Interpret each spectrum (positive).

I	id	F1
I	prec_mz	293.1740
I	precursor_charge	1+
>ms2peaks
149.023, 100 = C8H5O3+ | 205.085, 18 = C12H13O3+ | 219.101, 12 = C13H15O3+ |
223.096, 11 = C12H15O4+
Annotation: C17H25O4+; most likely C17H24O4 as [M+H]+. No structure assigned. Retention 30.1 min.

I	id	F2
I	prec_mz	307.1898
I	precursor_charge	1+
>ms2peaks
149.023, 100 = C8H5O3+ | 200.256, 4 | 205.086, 8 = C12H13O3+ |
219.101, 16 = C13H15O3+ | 223.096, 33 = C12H15O4+ | 237.112, 39 = C13H17O4+
Annotation: C18H27O4+; most likely C18H26O4 as [M+H]+. No structure assigned. Retention 31.1 min.

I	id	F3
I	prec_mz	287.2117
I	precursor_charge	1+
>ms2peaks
116.049, 1 = C8H6N+ | 120.044, 3 = C7H6NO+ | 144.044, 5 = C9H6NO+ |
160.063, 11 = C9H8N2O+• | 161.071, 11 = C9H9N2O+ | 173.071, 17 = C10H9N2O+ |
174.078, 1 | 175.086, 2 = C10H11N2O+ | 187.086, 3 = C11H11N2O+ |
189.102, 5 = C11H13N2O+ | 200.257, 1 | 201.102, 1 = C12H13N2O+ |
203.117, 2 = C12H15N2O+ | 215.117, 1 = C13H15N2O+ | 217.133, 1 = C13H17N2O+ |
231.149, 1 = C14H19N2O+ | 245.164, 1 = C15H21N2O+ | 255.180, 1 |
287.211, 100 = C18H27N2O+ (precursor)
Annotation: C18H27N2O+; most likely C18H26N2O as [M+H]+. No structure assigned. Retention 31.2 min.

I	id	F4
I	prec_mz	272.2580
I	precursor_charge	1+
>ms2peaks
104.021, 5 | 114.996, 6 | 129.963, 5 |
130.013, 8 | 130.018, 6 | 130.040, 6 |
130.042, 6 | 130.045, 8 | 130.061, 9 |
136.139, 6 | 165.948, 5 | 177.815, 6 |
193.204, 6 | 200.251, 15 | 200.255, 18 |
230.247, 8 = C14H32NO+ | 242.026, 7 | 244.263, 14 = C15H34NO+ |
254.247, 18 = C16H32NO+ | 255.231, 100 = C16H31O2+
Annotation: The ion is C16H34NO2+. Retention 31.5 min.

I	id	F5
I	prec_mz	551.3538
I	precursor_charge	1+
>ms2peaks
199.094, 11 = C8H16NaO4+ | 200.252, 9 | 243.120, 6 = C10H20NaO5+ |
256.263, 36 | 257.266, 5 | 271.151, 10 = C12H24NaO5+ |
287.146, 23 = C12H24NaO6+ | 303.141, 6 = C12H24NaO7+ | 331.172, 4 = C14H28NaO7+ |
425.214, 63 = C20H34NaO8+ | 426.218, 6 | 465.245, 100 = C23H38NaO8+ |
466.248, 10 | 479.261, 7 = C24H40NaO8+ | 494.384, 5 |
532.435, 6
Annotation: C29H52NaO8+; most likely C29H52O8 as [M+Na]+. No structure assigned. Retention 31.8 min.
Structure candidates for C29H52O8 [M+Na]+, most likely first: CCCCCCC(C)(C)c1ccc(OCCOCCOCCOCCOCCOCCOCCO)cc1 (30%); CCC(C)(C)CC(C)(C)c1ccc(OCCOCCOCCOCCOCCOCCOCCO)cc1 (in silico) (6%); something else (64%)

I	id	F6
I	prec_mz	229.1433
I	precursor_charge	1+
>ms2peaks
99.007, 61 = C4H3O3+ | 117.018, 100 = C4H5O4+ | 181.097, 31 |
200.249, 9
Annotation: The ion is C12H21O4+. Likely class: Fatty Acyls. Possibly formed in the source. Retention 34.4 min.

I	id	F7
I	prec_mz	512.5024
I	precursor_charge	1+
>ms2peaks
228.232, 6 = C14H30NO+ | 255.232, 18 = C16H31O2+ | 256.263, 99 = C16H34NO+ |
283.263, 100 = C18H35O2+ | 284.294, 30 = C18H38NO+ | 311.294, 9 = C20H39O2+
Annotation: The ion is C32H66NO3+. Retention 34.9 min.

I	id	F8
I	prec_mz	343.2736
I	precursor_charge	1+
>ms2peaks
120.044, 1 = C7H6NO+ | 144.044, 4 = C9H6NO+ | 160.063, 12 = C9H8N2O+• |
161.071, 8 = C9H9N2O+ | 173.071, 22 = C10H9N2O+ | 174.074, 1 |
174.078, 1 | 175.086, 1 = C10H11N2O+ | 187.086, 3 = C11H11N2O+ |
189.102, 3 = C11H13N2O+ | 200.253, 2 | 203.117, 2 = C12H15N2O+ |
215.117, 1 = C13H15N2O+ | 217.133, 1 = C13H17N2O+ | 229.133, 2 = C14H17N2O+ |
231.149, 2 = C14H19N2O+ | 240.232, 5 = C15H30NO+ | 243.149, 1 = C15H19N2O+ |
245.164, 1 = C15H21N2O+ | 259.180, 1 = C16H23N2O+ | 271.180, 1 = C17H23N2O+ |
273.196, 1 = C17H25N2O+ | 287.211, 1 = C18H27N2O+ | 310.293, 1 |
343.274, 100 = C22H35N2O+ (precursor)
Annotation: C22H35N2O+; most likely C22H34N2O as [M+H]+. No structure assigned. Likely class: Diazanaphthalenes. Retention 35.0 min.

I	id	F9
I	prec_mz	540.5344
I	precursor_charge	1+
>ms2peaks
255.231, 10 = C16H31O2+ | 256.263, 84 = C16H34NO+ | 283.263, 44 = C18H35O2+ |
284.294, 50 = C18H38NO+ | 311.294, 100 = C20H39O2+ | 312.326, 22 = C20H42NO+
Annotation: The ion is C34H70NO3+. Retention 35.6 min.

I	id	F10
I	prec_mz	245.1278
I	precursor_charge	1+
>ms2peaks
120.080, 100 = C8H10N+ | 130.029, 4 | 200.253, 11 |
217.133, 97 = C13H17N2O+
Annotation: The ion is C14H17N2O2+. Retention 36.0 min.
Structure candidates for C14H16N2O2 [M+H]+, most likely first: cyclo(L-Phe-D-Pro), O=C1NC(Cc2ccccc2)C(=O)N2CCCC12 (28%); something else (72%)

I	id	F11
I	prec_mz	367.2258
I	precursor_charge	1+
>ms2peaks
255.101, 30 = C16H15O3+ | 283.169, 6 = C19H23O2+ | 311.164, 100 = C20H23O3+ |
311.237, 4 = C22H31O+ | 339.231, 56 = C23H31O2+
Annotation: The ion is C24H31O3+. Retention 36.1 min.

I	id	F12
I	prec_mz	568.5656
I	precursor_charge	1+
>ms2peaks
200.254, 9 | 255.231, 7 = C16H31O2+ | 283.263, 58 = C18H35O2+ |
284.294, 100 = C18H38NO+ | 311.294, 97 = C20H39O2+ | 312.326, 89 = C20H42NO+ |
340.357, 22 = C22H46NO+
Annotation: The ion is C36H74NO3+. Retention 36.2 min.

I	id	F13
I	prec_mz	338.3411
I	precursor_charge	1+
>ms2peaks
130.031, 5 | 149.132, 6 = C11H17+ | 177.163, 4 = C13H21+ |
200.256, 12 | 226.216, 5 = C14H28NO+ | 240.232, 5 = C15H30NO+ |
254.247, 5 = C16H32NO+ | 303.304, 69 = C22H39+ | 321.315, 100 = C22H41O+
Annotation: The ion is C22H44NO+. Retention 36.5 min.

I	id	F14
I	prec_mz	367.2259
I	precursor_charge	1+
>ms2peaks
200.254, 4 | 255.101, 24 = C16H15O3+ | 283.169, 5 = C19H23O2+ |
311.163, 100 = C20H23O3+ | 331.335, 5 | 339.231, 41 = C23H31O2+ |
349.215, 4 = C24H29O2+ | 349.346, 9
Annotation: The ion is C24H31O3+. Retention 37.2 min.

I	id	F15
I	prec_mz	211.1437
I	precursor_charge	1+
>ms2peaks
73.051, 5 | 78.036, 6 | 91.888, 6 |
107.904, 5 | 129.044, 6 | 129.996, 6 |
130.030, 6 | 130.033, 6 | 130.048, 9 |
138.127, 12 = C9H16N+ | 155.154, 21 = C9H19N2+ | 166.122, 14 = C10H16NO+ |
167.954, 6 | 177.816, 6 | 183.149, 100 = C10H19N2O+ |
194.117, 20 = C11H16NO2+ | 200.256, 28
Annotation: The ion is C11H19N2O2+. Retention 38.0 min.
Structure candidates for C11H18N2O2 [M+H]+, most likely first: Cyclo(proline-leucine), CC(C)CC1NC(=O)C2CCCN2C1=O (21%); something else (79%)

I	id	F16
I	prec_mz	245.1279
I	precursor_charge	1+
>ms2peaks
72.008, 5 = C2H2NO2+ | 106.139, 5 | 109.970, 5 |
115.139, 5 | 120.044, 5 = C7H6NO+ | 120.080, 94 = C8H10N+ |
128.847, 5 | 129.982, 5 | 129.994, 7 |
130.033, 5 | 152.835, 6 | 171.100, 5 |
177.815, 7 | 200.258, 19 | 211.183, 5 |
217.133, 100 = C13H17N2O+
Annotation: The ion is C14H17N2O2+. Retention 38.2 min.
Structure candidates for C14H16N2O2 [M+H]+, most likely first: cyclo(L-Phe-D-Pro), O=C1NC(Cc2ccccc2)C(=O)N2CCCC12 (43%); CC1C(=O)N2CCCC2C(=O)N1c1ccccc1 (6%); something else (51%)

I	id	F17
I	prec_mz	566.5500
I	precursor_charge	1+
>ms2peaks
200.258, 13 | 242.026, 4 | 282.279, 86 = C18H36NO+ |
300.289, 25 = C18H38NO2+ | 310.310, 100 = C20H40NO+ | 328.321, 28 = C20H42NO2+
Annotation: C36H72NO3+; most likely C36H71NO3 as [M+H]+. No structure assigned. Retention 40.6 min.
Structure candidates for C36H71NO3 [M+H]+, most likely first: N-hexadecanoyl-N-(2-hydroxyethyl)octadecanamide, CCCCCCCCCCCCCCCCCC(=O)N(CCO)C(=O)CCCCCCCCCCCCCCC (6%); CCCCCCCCCCCCCCCCCC(=O)NCCOC(=O)CCCCCCCCCCCCCCC (in silico) (3%); CCCCCCCCCCCCCCCCCC(=O)OCCNC(=O)CCCCCCCCCCCCCCC (in silico) (3%); something else (88%)

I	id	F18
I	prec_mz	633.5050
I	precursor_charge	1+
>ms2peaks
377.266, 6 = C21H38NaO4+ | 383.315, 15 = C23H43O4+ | 405.297, 65 = C23H42NaO4+ |
411.346, 16 = C25H47O4+ | 433.328, 62 = C25H46NaO4+ | 461.359, 14 = C27H50NaO4+ |
467.409, 25 = C29H55O4+ | 489.391, 100 = C29H54NaO4+ | 517.422, 10 = C31H58NaO4+
Annotation: Best ion formula, uncertain: C37H70NaO6+. Retention 40.8 min.

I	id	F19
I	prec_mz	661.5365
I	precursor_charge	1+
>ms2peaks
383.315, 8 = C23H43O4+ | 405.297, 34 = C23H42NaO4+ | 411.346, 8 = C25H47O4+ |
433.328, 35 = C25H46NaO4+ | 439.377, 23 = C27H51O4+ | 461.359, 100 = C27H50NaO4+ |
467.409, 6 = C29H55O4+ | 489.390, 27 = C29H54NaO4+ | 495.440, 20 |
517.422, 66 = C31H58NaO4+ | 601.025, 8 | 601.054, 6 |
601.162, 7 | 601.188, 5
Annotation: Best ion formula, uncertain: C39H74NaO6+. Retention 41.9 min.

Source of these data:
Organism: Streptomyces tendae
MS platform: LTQ Orbitrap XL
Material: culture supernatant extract
Method: LTQ Orbitrap XL
Strain: VITAKN
Genome: PRJNA600621
Medium: AM3 medium with 3% sea salt
Extract: ethyl acetate
Project: Streptomyces tendae VITAKN with quorum sensing inhibitory activity
